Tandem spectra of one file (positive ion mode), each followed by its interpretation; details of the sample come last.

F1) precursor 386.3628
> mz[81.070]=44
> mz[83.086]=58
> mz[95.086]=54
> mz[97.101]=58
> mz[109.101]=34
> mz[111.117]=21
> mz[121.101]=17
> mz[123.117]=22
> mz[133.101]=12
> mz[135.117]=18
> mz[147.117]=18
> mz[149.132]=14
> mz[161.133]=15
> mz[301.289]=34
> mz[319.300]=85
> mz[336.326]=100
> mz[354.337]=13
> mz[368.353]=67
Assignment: Ion C23H48NO3+, likely [M+H]+ of C23H47NO3; structure open. Elutes at 10.8 min.
Annotated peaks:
  81.070 C6H9+
  83.086 C6H11+
  95.086 C7H11+
  97.101 C7H13+
  109.101 C8H13+
  111.117 C8H15+
  121.101 C9H13+
  123.117 C9H15+
  133.101 C10H13+
  135.117 C10H15+
  147.117 C11H15+
  149.132 C11H17+
  161.133 C12H17+
  301.289 C22H37+ (loss of CH11NO3)
  319.300 C22H39O+ (loss of CH9NO2)
  336.326 C22H42NO+ (loss of CH6O2)
  354.337 C22H44NO2+ (loss of CH4O)
  368.353 C23H46NO2+ (loss of H2O)

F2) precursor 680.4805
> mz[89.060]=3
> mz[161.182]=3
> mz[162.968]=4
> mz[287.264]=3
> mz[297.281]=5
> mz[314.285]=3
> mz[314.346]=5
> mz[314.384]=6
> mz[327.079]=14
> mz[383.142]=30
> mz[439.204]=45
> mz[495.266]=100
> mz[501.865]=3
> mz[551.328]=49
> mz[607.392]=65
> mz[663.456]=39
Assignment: Tris(2,4-di-tert-butylphenyl)phosphate, CC(C)(C)c1ccc(OP(=O)(Oc2ccc(C(C)(C)C)cc2C(C)(C)C)Oc2ccc(C(C)(C)C)cc2C(C)(C)C)c(C(C)(C)C)c1 or a close isomer (C42H63O4P, [M+NH4]+). Class: Organic phosphoric acids and derivatives. Elutes at 10.5 min.
Annotated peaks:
  327.079 C18H16O4P+
  383.142 C22H24O4P+
  439.204 C26H32O4P+
  495.266 C30H40O4P+
  551.328 C34H48O4P+
  607.392 C38H56O4P+ (loss of C4H11N)
  663.456 C42H64O4P+ (loss of NH3)
Structure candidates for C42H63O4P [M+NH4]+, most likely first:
  Tris(2,4-di-tert-butylphenyl)phosphate, CC(C)(C)c1ccc(OP(=O)(Oc2ccc(C(C)(C)C)cc2C(C)(C)C)Oc2ccc(C(C)(C)C)cc2C(C)(C)C)c(C(C)(C)C)c1 (46%)
  none of these (54%)

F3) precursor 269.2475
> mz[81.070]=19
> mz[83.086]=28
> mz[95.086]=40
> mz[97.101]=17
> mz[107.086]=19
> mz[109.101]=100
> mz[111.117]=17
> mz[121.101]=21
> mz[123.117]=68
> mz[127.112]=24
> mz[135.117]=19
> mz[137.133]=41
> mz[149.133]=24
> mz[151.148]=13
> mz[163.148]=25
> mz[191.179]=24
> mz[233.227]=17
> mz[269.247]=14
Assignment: Ion C17H33O2+, likely [M+H]+ of C17H32O2; structure open. Elutes at 10.4 min.
Annotated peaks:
  81.070 C6H9+
  83.086 C6H11+
  95.086 C7H11+
  97.101 C7H13+
  107.086 C8H11+
  109.101 C8H13+
  111.117 C8H15+
  121.101 C9H13+
  123.117 C9H15+
  127.112 C8H15O+
  135.117 C10H15+
  137.133 C10H17+
  151.148 C11H19+
  191.179 C14H23+ (loss of C3H10O2)
  233.227 C17H29+ (loss of 2 H2O)
  269.247 precursor

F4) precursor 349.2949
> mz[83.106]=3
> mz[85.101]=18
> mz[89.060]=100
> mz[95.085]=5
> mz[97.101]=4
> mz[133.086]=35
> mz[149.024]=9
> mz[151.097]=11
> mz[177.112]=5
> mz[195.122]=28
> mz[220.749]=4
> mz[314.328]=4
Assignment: Ion C19H41O5+, likely [M+H]+ of C19H40O5; structure open. Elutes at 10.5 min.
Annotated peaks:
  85.101 C6H13+
  95.085 C7H11+
  151.097 C6H15O4+
  195.122 C8H19O5+
Structure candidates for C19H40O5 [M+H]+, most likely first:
  2-[2-[2-(2-undecoxyethoxy)ethoxy]ethoxy]ethanol, CCCCCCCCCCCOCCOCCOCCOCCO (30%)
  2-[2-[2-[2-(3-methyldecoxy)ethoxy]ethoxy]ethoxy]ethanol, CCCCCCCC(C)CCOCCOCCOCCOCCO (6%)
  2-[2-[2-[2-(2-methyldecoxy)ethoxy]ethoxy]ethoxy]ethanol, CCCCCCCCC(C)COCCOCCOCCOCCO (5%)
  2-[2-[2-[2-(9-methyldecoxy)ethoxy]ethoxy]ethoxy]ethanol, CC(C)CCCCCCCCOCCOCCOCCOCCO (4%)
  2-[2-[2-[2-(4-methyldecoxy)ethoxy]ethoxy]ethoxy]ethanol, CCCCCCC(C)CCCOCCOCCOCCOCCO (3%)
  none of these (52%)

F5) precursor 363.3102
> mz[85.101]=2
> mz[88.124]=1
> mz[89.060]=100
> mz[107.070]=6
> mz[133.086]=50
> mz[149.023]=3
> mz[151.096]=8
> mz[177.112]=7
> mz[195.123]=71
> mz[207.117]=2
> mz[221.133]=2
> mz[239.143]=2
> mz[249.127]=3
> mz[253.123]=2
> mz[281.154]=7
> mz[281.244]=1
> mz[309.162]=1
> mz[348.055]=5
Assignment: Ion C20H43O5+, likely [M+H]+ of C20H42O5; structure open. Class: Organooxygen compounds. Elutes at 10.7 min.
Annotated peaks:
  107.070 C4H11O3+
  151.096 C6H15O4+
  195.123 C8H19O5+
Structure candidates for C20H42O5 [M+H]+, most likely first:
  3,6,9,12-Tetraoxatetracosan-1-ol, CCCCCCCCCCCCOCCOCCOCCOCCO (30%)
  2-[2-[2-(2-dodecan-2-yloxyethoxy)ethoxy]ethoxy]ethanol, CCCCCCCCCCC(C)OCCOCCOCCOCCO (8%)
  none of these (62%)

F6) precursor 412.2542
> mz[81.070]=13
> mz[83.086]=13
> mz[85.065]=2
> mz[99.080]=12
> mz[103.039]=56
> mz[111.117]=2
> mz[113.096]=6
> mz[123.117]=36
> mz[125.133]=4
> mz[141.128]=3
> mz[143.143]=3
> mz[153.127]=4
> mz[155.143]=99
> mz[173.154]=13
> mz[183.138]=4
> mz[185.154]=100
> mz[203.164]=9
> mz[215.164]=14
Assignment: Ion C18H38NO9+, likely [M+NH4]+ of C18H34O9; structure open. Elutes at 10.3 min.
Annotated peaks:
  81.070 C6H9+
  83.086 C6H11+
  99.080 C6H11O+
  103.039 C4H7O3+
  113.096 C7H13O+
  123.117 C9H15+
  125.133 C9H17+
  153.127 C10H17O+
  155.143 C10H19O+
  173.154 C10H21O2+
  185.154 C11H21O2+
  203.164 C11H23O3+
  215.164 C12H23O3+

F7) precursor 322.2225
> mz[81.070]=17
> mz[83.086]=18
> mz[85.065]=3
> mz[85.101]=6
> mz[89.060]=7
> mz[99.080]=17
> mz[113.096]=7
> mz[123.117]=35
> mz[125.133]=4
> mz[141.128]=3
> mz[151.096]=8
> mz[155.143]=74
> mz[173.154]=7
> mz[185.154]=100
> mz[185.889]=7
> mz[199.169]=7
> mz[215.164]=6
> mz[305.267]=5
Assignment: Ion C15H32NO6+, likely [M+NH4]+ of C15H28O6; structure open. Elutes at 10.2 min.
Annotated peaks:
  81.070 C6H9+
  83.086 C6H11+
  85.101 C6H13+
  89.060 C4H9O2+
  99.080 C6H11O+
  113.096 C7H13O+
  123.117 C9H15+
  125.133 C9H17+
  151.096 C6H15O4+
  155.143 C10H19O+
  173.154 C10H21O2+
  185.154 C11H21O2+
  199.169 C12H23O2+
  215.164 C12H23O3+
Structure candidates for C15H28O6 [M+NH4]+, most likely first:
  9-(acetyloxymethoxy)nonoxymethyl acetate, CC(=O)OCOCCCCCCCCCOCOC(C)=O (16%)
  none of these (84%)

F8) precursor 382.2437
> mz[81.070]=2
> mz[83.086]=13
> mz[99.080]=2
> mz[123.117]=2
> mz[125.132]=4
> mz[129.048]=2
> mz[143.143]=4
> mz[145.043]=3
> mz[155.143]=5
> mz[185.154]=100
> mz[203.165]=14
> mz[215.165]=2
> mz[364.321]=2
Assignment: Ion C17H36NO8+, likely [M+NH4]+ of C17H32O8; structure open. Class: Fatty Acyls. Elutes at 10.2 min.
Annotated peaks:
  83.086 C6H11+
  125.132 C9H17+
  155.143 C10H19O+
  185.154 C11H21O2+
  203.165 C11H23O3+

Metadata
Mass spectrometer: Q Exactive
This injection: run type: blank; method: Q Exactive LC-MS
Data set: 220420 PlumesBlooms EnvMetabOrbi
Keywords: Ocean
